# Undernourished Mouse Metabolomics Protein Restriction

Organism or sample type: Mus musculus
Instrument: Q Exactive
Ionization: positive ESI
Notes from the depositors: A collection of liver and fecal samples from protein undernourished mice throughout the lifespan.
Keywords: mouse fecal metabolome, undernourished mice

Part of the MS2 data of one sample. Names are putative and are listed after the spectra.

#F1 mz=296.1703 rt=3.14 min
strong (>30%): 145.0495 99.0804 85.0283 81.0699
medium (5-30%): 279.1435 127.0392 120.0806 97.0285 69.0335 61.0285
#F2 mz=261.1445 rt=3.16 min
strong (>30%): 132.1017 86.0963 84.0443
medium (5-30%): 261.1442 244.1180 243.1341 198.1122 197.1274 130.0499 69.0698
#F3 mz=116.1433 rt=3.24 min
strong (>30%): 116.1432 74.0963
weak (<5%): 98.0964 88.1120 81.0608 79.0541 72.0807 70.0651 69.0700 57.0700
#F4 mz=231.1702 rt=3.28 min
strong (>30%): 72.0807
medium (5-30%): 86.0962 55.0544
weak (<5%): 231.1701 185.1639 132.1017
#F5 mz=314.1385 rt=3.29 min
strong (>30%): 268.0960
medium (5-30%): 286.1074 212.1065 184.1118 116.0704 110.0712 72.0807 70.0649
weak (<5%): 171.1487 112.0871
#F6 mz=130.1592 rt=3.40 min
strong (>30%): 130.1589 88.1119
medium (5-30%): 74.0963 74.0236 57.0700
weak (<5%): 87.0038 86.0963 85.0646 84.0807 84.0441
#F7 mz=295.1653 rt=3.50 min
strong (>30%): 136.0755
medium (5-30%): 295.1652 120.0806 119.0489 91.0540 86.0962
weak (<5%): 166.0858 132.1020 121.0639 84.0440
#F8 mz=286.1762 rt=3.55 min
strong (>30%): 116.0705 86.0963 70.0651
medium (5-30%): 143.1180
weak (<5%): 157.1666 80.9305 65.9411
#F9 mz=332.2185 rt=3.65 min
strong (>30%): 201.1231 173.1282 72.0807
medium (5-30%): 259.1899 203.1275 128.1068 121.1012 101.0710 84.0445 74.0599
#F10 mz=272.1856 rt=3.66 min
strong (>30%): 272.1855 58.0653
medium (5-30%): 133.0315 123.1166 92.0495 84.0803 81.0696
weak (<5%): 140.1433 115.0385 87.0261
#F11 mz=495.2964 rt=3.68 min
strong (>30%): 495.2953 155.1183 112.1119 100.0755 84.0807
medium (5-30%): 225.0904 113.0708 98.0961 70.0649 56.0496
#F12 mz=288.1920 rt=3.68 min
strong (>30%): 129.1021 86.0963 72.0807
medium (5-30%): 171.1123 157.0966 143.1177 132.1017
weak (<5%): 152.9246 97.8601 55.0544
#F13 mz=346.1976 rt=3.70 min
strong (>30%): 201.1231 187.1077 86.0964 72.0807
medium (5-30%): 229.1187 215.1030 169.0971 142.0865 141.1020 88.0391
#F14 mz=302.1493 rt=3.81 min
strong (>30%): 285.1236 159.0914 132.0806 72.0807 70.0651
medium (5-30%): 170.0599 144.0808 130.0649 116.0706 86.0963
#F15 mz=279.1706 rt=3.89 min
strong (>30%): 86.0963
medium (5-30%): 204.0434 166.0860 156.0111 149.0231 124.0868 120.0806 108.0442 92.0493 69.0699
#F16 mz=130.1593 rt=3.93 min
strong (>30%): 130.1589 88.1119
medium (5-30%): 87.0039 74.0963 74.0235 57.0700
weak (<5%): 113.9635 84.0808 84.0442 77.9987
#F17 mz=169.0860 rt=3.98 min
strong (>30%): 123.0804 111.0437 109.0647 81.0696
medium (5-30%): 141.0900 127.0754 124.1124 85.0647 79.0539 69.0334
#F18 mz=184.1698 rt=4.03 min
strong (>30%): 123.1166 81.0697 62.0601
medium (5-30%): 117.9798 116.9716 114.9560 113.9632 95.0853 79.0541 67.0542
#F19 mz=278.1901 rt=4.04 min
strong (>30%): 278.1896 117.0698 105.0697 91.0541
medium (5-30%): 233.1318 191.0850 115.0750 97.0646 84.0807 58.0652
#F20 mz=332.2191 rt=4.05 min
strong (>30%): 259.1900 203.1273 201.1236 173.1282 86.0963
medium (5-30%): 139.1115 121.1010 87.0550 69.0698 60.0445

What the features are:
F1 (296.1703): Ion formula C12H26NO7+; adduct and structure open. Class: Organooxygen compounds.
Assigned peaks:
  279.1435: C12H23O7+ (NH3 lost)
  145.0495: C6H9O4+
  127.0392: C6H7O3+
  99.0804: C6H11O+
  97.0285: C5H5O2+
  85.0283: C4H5O2+
  81.0699: C6H9+
  69.0335: C4H5O+
  61.0285: C2H5O2+
F2 (261.1445): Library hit: gamma-Glutamylleucine; C11H20N2O5; [M+H]+; CC(C)CC(NC(=O)CCC(N)C(=O)O)C(=O)O. Regioisomers cannot be ruled out by MS2. Compound class: Organic acids and derivatives / Carboxylic acids and derivatives.
Assigned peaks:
  261.1442: precursor
  244.1180: C11H18NO5+ (NH3 lost)
  243.1341: C11H19N2O4+ (H2O lost)
  198.1122: C10H16NO3+ (CH5NO2 lost)
  132.1017: C6H14NO2+
  130.0499: C5H8NO3+
  86.0963: C5H12N+
  84.0443: C4H6NO+
F3 (116.1433): C7H18N+; most likely C7H17N as [M+H]+. No structure assigned. Class: Organonitrogen compounds.
Ranked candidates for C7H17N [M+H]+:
  N,N-diethylpropan-2-amine, CCN(CC)C(C)C 10%
  CCCN(CC)CC 6%
  not listed 84%
Assigned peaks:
  116.1432: precursor
  74.0963: C4H12N+ (C3H6 lost)
  72.0807: C4H10N+ (C3H8 lost)
F4 (231.1702): C11H23N2O3+; most likely C11H22N2O3 as [M+H]+. No structure assigned.
Ranked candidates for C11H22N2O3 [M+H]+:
  Valylleucine, CC(C)CC(NC(=O)C(N)C(C)C)C(=O)O 8%
  ValylIsoleucine, CCC(C)C(NC(=O)C(N)C(C)C)C(=O)O 5%
  not listed 87%
Assigned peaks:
  231.1701: precursor
  86.0962: C5H12N+
  72.0807: C4H10N+
  55.0544: C4H7+
F5 (314.1385): Coumarin 314, CCOC(=O)c1cc2cc3c4c(c2oc1=O)CCCN4CCC3 or a close isomer (C18H19NO4, [M+H]+). Class: Coumarins and derivatives.
Ranked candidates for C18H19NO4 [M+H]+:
  Coumarin 314, CCOC(=O)c1cc2cc3c4c(c2oc1=O)CCCN4CCC3 43%
  not listed 57%
Assigned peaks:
  286.1074: C16H16NO4+ (C2H4 lost)
  268.0960: C16H14NO3+ (C2H6O lost)
  212.1065: C14H14NO+
  184.1118: C13H14N+
  116.0704: C5H10NO2+
  72.0807: C4H10N+
  70.0649: C4H8N+
F6 (130.1592): Ion formula C8H20N+; adduct and structure open. Class: Organonitrogen compounds.
Assigned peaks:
  130.1589: precursor
  88.1119: C5H14N+ (C3H6 lost)
  74.0963: C4H12N+ (C4H8 lost)
  57.0700: C4H9+ (C4H11N lost)
F7 (295.1653): [M+H]+ of H-Tyr-Leu-OH (C15H22N2O4); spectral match. CC(C)CC(NC(=O)C(N)Cc1ccc(O)cc1)C(=O)O Alternative with the same formula: H-Tyr-Ile-OH (CCC(C)C(NC(=O)C(N)Cc1ccc(O)cc1)C(=O)O). (Carboxylic acids and derivatives).
Assigned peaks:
  295.1652: precursor
  166.0858: C9H12NO2+
  136.0755: C8H10NO+
  132.1020: C6H14NO2+
  121.0639: C8H9O+
  120.0806: C8H10N+
  119.0489: C8H7O+
  91.0540: C7H7+
  86.0962: C5H12N+
  84.0440: C4H6NO+
F8 (286.1762): C13H24N3O4+; most likely C13H23N3O4 as [M+H]+. No structure assigned.
Ranked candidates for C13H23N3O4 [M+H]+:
  Ala-Val-Pro, CC(N)C(=O)NC(C(=O)N1CCCC1C(=O)O)C(C)C 51%
  Val-Ala-Pro, CC(NC(=O)C(N)C(C)C)C(=O)N1CCCC1C(=O)O 4%
  CC(C)CC(N)C(=O)NCC(=O)N1CCCC1C(=O)O 4%
  not listed 41%
Assigned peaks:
  143.1180: C7H15N2O+
  116.0705: C5H10NO2+
  86.0963: C5H12N+
  70.0651: C4H8N+
F9 (332.2185): C15H30N3O5+; most likely C15H29N3O5 as [M+H]+. No structure assigned.
Ranked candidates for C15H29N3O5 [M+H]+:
  Thr-Val-Ile, CCC(C)C(NC(=O)C(NC(=O)C(N)C(C)O)C(C)C)C(=O)O 21%
  Thr-Val-Leu, CC(C)CC(NC(=O)C(NC(=O)C(N)C(C)O)C(C)C)C(=O)O 17%
  not listed 62%
Assigned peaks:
  259.1899: C14H27O4+ (CH3N3O lost)
  203.1275: C10H19O4+
  201.1231: C9H17N2O3+
  173.1282: C8H17N2O2+
  128.1068: C7H14NO+
  121.1012: C9H13+
  101.0710: C4H9N2O+
  84.0445: C4H6NO+
  74.0599: C3H8NO+
  72.0807: C4H10N+
F10 (272.1856): C14H26NO4+; most likely C14H25NO4 as [M+H]+. No structure assigned. Class: Fatty Acyls.
Ranked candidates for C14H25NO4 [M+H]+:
  COC(=O)CCC(=O)OC1CC(C)(C)NC(C)(C)C1 25%
  CC1(C)CC(OC(=O)CCCC(=O)O)CC(C)(C)N1 23%
  CC(CC(=O)OC1CC(C)(C)NC(C)(C)C1)C(=O)O 4%
  not listed 48%
Assigned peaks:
  272.1855: precursor
  140.1433: C9H18N+
  123.1166: C9H15+
  115.0385: C5H7O3+
  92.0495: C6H6N+
  84.0803: C5H10N+
  81.0696: C6H9+
  58.0653: C3H8N+
F11 (495.2964): C28H39N4O4+; most likely C28H38N4O4 as [M+H]+. No structure assigned.
Ranked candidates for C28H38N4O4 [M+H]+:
  O=C1CC2NCCCNCCCCN(CCCN1)C(=O)CCc1ccc(O)c(c1)Oc1ccc2cc1 (in silico) 17%
  O=C1CC2NCCCNCCCCN(CCCN1)C(=O)C(Cc1ccc(O)cc1)c1cc2ccc1O (in silico) 3%
  not listed 80%
Assigned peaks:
  495.2953: precursor
  225.0904: C15H13O2+
  155.1183: C8H15N2O+
  113.0708: C5H9N2O+
  112.1119: C7H14N+
  100.0755: C5H10NO+
  98.0961: C6H12N+
  84.0807: C5H10N+
  70.0649: C4H8N+
  56.0496: C3H6N+
F12 (288.1920): C13H26N3O4+; most likely C13H25N3O4 as [M+H]+. No structure assigned. Class: Carboxylic acids and derivatives.
Ranked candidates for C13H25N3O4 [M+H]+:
  Gly-Val-Leu, CC(C)CC(NC(=O)C(NC(=O)CN)C(C)C)C(=O)O 32%
  Gly-Val-Ile, CCC(C)C(NC(=O)C(NC(=O)CN)C(C)C)C(=O)O 7%
  not listed 61%
Assigned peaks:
  171.1123: C8H15N2O2+
  157.0966: C7H13N2O2+
  143.1177: C7H15N2O+
  132.1017: C6H14NO2+
  129.1021: C6H13N2O+
  86.0963: C5H12N+
  72.0807: C4H10N+
F13 (346.1976): C15H28N3O6+; most likely C15H27N3O6 as [M+H]+. No structure assigned. Class: Polypeptides.
Ranked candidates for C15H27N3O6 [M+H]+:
  Val-Asp-Ile, CCC(C)C(NC(=O)C(CC(=O)O)NC(=O)C(N)C(C)C)C(=O)O 9%
  Val-Asp-Leu, CC(C)CC(NC(=O)C(CC(=O)O)NC(=O)C(N)C(C)C)C(=O)O 7%
  not listed 84%
Assigned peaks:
  229.1187: C10H17N2O4+
  215.1030: C9H15N2O4+
  201.1231: C9H17N2O3+
  187.1077: C8H15N2O3+
  169.0971: C8H13N2O2+
  142.0865: C7H12NO2+
  141.1020: C7H13N2O+
  88.0391: C3H6NO2+
  86.0964: C5H12N+
  72.0807: C4H10N+
F14 (302.1493): Tentative: trp-pro (C16H19N3O3, [M+H]+), NC(Cc1c[nH]c2ccccc12)C(=O)N1CCCC1C(=O)O, or a close isomer. Class: Organic acids and derivatives / Carboxylic acids and derivatives.
Assigned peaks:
  285.1236: C16H17N2O3+ (NH3 lost)
  170.0599: C11H8NO+
  159.0914: C10H11N2+
  144.0808: C10H10N+
  132.0806: C9H10N+
F15 (279.1706): C15H23N2O3+; most likely C15H22N2O3 as [M+H]+. No structure assigned. Class: Carboxylic acids and derivatives.
Ranked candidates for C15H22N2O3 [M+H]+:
  H-Ile-Phe, CCC(C)C(N)C(=O)NC(Cc1ccccc1)C(=O)O 17%
  H-Leu-Phe-OH, CC(C)CC(N)C(=O)NC(Cc1ccccc1)C(=O)O 6%
  not listed 77%
Assigned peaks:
  166.0860: C9H12NO2+
  149.0231: C8H5O3+
  120.0806: C8H10N+
  108.0442: C6H6NO+
  92.0493: C6H6N+
  86.0963: C5H12N+
  69.0699: C5H9+
F16 (130.1593): Ion formula C8H20N+; adduct and structure open. Class: Organonitrogen compounds.
Assigned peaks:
  130.1589: precursor
  88.1119: C5H14N+ (C3H6 lost)
  74.0963: C4H12N+ (C4H8 lost)
  57.0700: C4H9+ (C4H11N lost)
F17 (169.0860): C9H13O3+; most likely C9H12O3 as [M+H]+. No structure assigned.
Ranked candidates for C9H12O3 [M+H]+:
  3-methyl-2-(3-oxobutyl)-2H-furan-5-one, CC(=O)CCC1OC(=O)C=C1C 24%
  CC(=O)CCC1=C(C)COC1=O (in silico) 8%
  3,5-dimethyl-5-(2-oxopropyl)furan-2-one, CC(=O)CC1(C)C=C(C)C(=O)O1 5%
  2-(3-oxobutyl)cyclopentane-1,3-dione, CC(=O)CCC1C(=O)CCC1=O 3%
  not listed 60%
Assigned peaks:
  141.0900: C8H13O2+ (CO lost)
  127.0754: C7H11O2+ (C2H2O lost)
  123.0804: C8H11O+ (CH2O2 lost)
  111.0437: C6H7O2+ (C3H6O lost)
  109.0647: C7H9O+ (C2H4O2 lost)
  85.0647: C5H9O+ (C4H4O2 lost)
  81.0696: C6H9+ (C3H4O3 lost)
  79.0539: C6H7+ (C3H6O3 lost)
  69.0334: C4H5O+
F18 (184.1698): Ion formula C11H22NO+; adduct and structure open.
Assigned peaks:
  123.1166: C9H15+ (C2H7NO lost)
  95.0853: C7H11+ (C4H11NO lost)
  81.0697: C6H9+
  79.0541: C6H7+
  67.0542: C5H7+
  62.0601: C2H8NO+
F19 (278.1901): Putatively Amitriptyline (C20H23N, [M+H]+): c1cccc2c1C(=CCCN(C)C)c1ccccc1CC2.
Assigned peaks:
  278.1896: precursor
  233.1318: C18H17+ (C2H7N lost)
  191.0850: C15H11+ (C5H13N lost)
  117.0698: C9H9+
  105.0697: C8H9+
  91.0541: C7H7+ benzyl/tropylium
  84.0807: C5H10N+
  58.0652: C3H8N+ dimethyliminium
F20 (332.2191): C15H30N3O5+; most likely C15H29N3O5 as [M+H]+. No structure assigned.
Assigned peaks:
  259.1900: C14H27O4+ (CH3N3O lost)
  203.1273: C10H19O4+
  201.1236: C9H17N2O3+
  173.1282: C8H17N2O2+
  139.1115: C9H15O+
  121.1010: C9H13+
  87.0550: C3H7N2O+
  86.0963: C5H12N+
  69.0698: C5H9+
  60.0445: C2H6NO+
